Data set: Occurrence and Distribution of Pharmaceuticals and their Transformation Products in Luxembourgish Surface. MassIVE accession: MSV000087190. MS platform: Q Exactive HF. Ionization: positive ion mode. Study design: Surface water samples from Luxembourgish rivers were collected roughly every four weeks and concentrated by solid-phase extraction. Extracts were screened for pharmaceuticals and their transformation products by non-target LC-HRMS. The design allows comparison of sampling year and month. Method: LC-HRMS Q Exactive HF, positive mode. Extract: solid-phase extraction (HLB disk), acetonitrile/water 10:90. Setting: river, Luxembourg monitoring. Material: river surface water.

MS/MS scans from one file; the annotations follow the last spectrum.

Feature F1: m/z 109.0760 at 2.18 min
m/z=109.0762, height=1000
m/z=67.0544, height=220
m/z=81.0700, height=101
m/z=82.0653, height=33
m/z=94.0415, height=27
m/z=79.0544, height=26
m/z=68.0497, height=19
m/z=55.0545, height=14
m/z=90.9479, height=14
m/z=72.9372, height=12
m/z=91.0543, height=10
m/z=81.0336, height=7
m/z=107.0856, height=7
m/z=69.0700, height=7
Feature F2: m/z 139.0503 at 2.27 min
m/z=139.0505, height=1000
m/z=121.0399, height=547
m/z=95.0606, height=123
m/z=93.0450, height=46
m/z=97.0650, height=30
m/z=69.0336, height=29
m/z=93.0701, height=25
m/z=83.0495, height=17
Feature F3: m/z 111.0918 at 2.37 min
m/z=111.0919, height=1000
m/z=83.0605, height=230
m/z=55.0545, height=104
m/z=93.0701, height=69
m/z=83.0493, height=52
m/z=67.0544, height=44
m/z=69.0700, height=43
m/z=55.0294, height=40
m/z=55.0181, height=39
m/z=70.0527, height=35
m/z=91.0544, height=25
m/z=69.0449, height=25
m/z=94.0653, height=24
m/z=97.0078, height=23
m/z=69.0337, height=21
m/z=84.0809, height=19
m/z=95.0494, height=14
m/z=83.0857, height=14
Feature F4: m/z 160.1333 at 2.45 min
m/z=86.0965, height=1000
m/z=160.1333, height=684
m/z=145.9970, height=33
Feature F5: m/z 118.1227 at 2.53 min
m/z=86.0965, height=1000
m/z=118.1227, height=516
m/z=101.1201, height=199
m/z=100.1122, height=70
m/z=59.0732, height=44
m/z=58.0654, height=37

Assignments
F1 (109.0760): Composition C6H9N2+; not identified further. Class: Diazines.
Annotated peaks: 109.0762 C6H9N2+ (precursor); 82.0653 C5H8N+ (loss of HCN); 68.0497 C4H6N+ (loss of C2H3N); 67.0544 C5H7+ (loss of CH2N2); 55.0545 C4H7+ (loss of C2H2N2)
F2 (139.0503): Neutral formula C6H6N2O2 ([M+H]+); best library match Urocanic acid, SMILES O=C(O)C=Cc1cnc[nH]1.
Annotated peaks: 139.0505 C6H7N2O2+ (precursor); 121.0399 C6H5N2O+ (loss of H2O); 95.0606 C5H7N2+ (loss of CO2); 93.0450 C5H5N2+ (loss of CH2O2)
F3 (111.0918): Composition C6H11N2+; not identified further. Estimated probability 0.99.
Annotated peaks: 111.0919 C6H11N2+ (precursor); 94.0653 C6H8N+ (loss of NH3); 84.0809 C5H10N+ (loss of HCN); 83.0605 C4H7N2+ (loss of C2H4); 69.0700 C5H9+ (loss of CH2N2); 69.0449 C3H5N2+ (loss of C3H6); 67.0544 C5H7+ (loss of CH4N2); 55.0545 C4H7+ (loss of C2H4N2); 55.0294 C2H3N2+ (loss of C4H8)
F4 (160.1333): Composition C8H18NO2+; not identified further. Estimated probability 1.00.
Annotated peaks: 160.1333 C8H18NO2+ (precursor); 86.0965 C5H12N+ (loss of C3H6O2)
F5 (118.1227): Composition C6H16NO+; not identified further.
Annotated peaks: 118.1227 C6H16NO+ (precursor); 100.1122 C6H14N+ (loss of H2O); 86.0965 C5H12N+ (loss of CH4O)
Possible structures for C6H15NO [M+H]+ (probability): N,N-diethylethanamine oxide, CC[N+]([O-])(CC)CC 11%; not listed 89%
